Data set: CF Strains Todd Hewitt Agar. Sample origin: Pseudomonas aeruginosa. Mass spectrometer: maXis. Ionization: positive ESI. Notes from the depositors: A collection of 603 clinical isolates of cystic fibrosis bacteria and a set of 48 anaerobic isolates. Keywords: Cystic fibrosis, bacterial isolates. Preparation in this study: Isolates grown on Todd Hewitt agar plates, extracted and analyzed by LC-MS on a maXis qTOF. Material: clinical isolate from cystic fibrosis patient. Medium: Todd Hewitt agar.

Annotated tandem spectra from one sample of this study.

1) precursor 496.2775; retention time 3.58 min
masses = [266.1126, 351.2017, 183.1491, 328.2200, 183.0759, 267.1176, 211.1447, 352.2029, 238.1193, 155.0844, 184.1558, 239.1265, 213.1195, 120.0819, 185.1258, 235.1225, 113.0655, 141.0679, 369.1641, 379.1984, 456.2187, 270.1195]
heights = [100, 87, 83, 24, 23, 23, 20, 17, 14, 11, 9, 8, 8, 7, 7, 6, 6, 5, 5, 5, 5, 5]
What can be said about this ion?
Ion C23H38N5O7+, likely [M+H]+ of C23H37N5O7; structure open. Class: Polypeptides.
Peak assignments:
- 155.0844 C12H11+
- 183.0759 C8H11N2O3+
- 183.1491 C10H19N2O+
- 184.1558 C8H18N5+
- 211.1447 C11H19N2O2+
- 213.1195 C5H17N4O5+
- 235.1225 C16H15N2+
- 266.1126 C12H16N3O4+
- 270.1195 C10H16N5O4+
- 351.2017 C17H27N4O4+
- 369.1641 C17H25N2O7+
- 379.1984 C18H27N4O5+
Structure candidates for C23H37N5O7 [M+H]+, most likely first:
- CCC(C)C(NC(=O)C1CCCN1C(=O)CNC(=O)C1CCC(=O)N1)C(=O)NC(C(=O)O)C(C)C (in silico) (15%)
- CC(C)CC(NC(=O)C1CCCN1C(=O)CNC(=O)C1CCC(=O)N1)C(=O)NC(C(=O)O)C(C)C (in silico) (4%)
- something else (81%)

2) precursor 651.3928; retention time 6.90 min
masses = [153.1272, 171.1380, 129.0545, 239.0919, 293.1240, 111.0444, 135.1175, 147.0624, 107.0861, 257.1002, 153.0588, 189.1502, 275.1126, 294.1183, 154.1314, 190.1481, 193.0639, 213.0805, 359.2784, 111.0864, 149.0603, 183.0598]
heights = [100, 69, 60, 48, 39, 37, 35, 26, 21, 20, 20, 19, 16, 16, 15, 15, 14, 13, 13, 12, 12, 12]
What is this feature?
Ion C32H59O13+, likely [M+H]+ of C32H58O13; structure open. Class: Fatty Acyls.
Peak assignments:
- 107.0861 C8H11+
- 111.0444 C6H7O2+
- 129.0545 C6H9O3+
- 135.1175 C10H15+
- 149.0603 C9H9O2+
- 153.1272 C10H17O+
- 171.1380 C10H19O2+
- 193.0639 C14H9O+
- 239.0919 C12H15O5+
- 257.1002 C12H17O6+
- 275.1126 C12H19O7+
- 293.1240 C12H21O8+
- 359.2784 C20H39O5+
Structure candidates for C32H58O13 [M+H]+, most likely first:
- Rha-Rha-C10-C10, CCCCCCCC(CC(=O)O)OC(=O)CC(CCCCCCC)OC1OC(C)C(O)C(O)C1OC1OC(C)C(O)C(O)C1O (49%)
- CCCCCCCC(CC(=O)O)OC(=O)CC(CCCCCCC)OC1OC(C)C(O)C(OC2OC(C)C(O)C(O)C2O)C1O (8%)
- something else (43%)

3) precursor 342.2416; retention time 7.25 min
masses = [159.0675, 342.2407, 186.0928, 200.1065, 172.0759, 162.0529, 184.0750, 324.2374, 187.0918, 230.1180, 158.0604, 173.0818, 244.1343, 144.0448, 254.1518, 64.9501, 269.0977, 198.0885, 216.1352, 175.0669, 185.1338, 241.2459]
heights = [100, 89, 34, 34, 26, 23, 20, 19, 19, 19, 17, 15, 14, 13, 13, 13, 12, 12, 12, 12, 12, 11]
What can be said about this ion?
Composition C22H32NO2+; not identified further.
Peak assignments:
- 144.0448 C9H6NO+
- 158.0604 C10H8NO+
- 172.0759 C11H10NO+
- 184.0750 C12H10NO+
- 200.1065 C13H14NO+
- 230.1180 C14H16NO2+
- 244.1343 C15H18NO2+ (loss of C7H14)
- 254.1518 C17H20NO+ (loss of C5H12O)
- 342.2407 precursor

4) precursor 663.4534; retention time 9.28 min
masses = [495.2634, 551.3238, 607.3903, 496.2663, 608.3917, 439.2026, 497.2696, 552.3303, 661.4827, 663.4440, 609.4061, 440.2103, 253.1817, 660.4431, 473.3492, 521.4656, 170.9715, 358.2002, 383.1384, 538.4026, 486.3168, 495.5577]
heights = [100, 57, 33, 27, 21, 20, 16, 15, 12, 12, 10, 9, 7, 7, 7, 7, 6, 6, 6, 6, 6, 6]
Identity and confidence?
Tentative: Tris(2,4-di-tert-butylphenyl)phosphate (C42H63O4P, [M+H]+), CC(C)(C)c1ccc(OP(=O)(Oc2ccc(C(C)(C)C)cc2C(C)(C)C)Oc2ccc(C(C)(C)C)cc2C(C)(C)C)c(C(C)(C)C)c1, or a close isomer. (Organic acids and derivatives > Organic phosphoric acids and derivatives).
Peak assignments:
- 383.1384 C22H24O4P+
- 439.2026 C26H32O4P+
- 495.2634 C30H40O4P+
- 607.3903 C38H56O4P+ (loss of C4H8)
- 663.4440 precursor

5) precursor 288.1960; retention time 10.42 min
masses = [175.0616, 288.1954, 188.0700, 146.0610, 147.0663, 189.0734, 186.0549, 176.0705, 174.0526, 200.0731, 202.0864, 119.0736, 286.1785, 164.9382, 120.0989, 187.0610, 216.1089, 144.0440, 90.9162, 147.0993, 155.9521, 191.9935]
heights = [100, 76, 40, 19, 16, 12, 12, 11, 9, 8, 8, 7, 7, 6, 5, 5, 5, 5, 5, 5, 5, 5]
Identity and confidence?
Composition C18H26NO2+; not identified further.
Peak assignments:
- 144.0440 C9H6NO+
- 176.0705 C10H10NO2+
- 188.0700 C11H10NO2+
- 202.0864 C12H12NO2+ (loss of C6H14)
- 288.1954 precursor
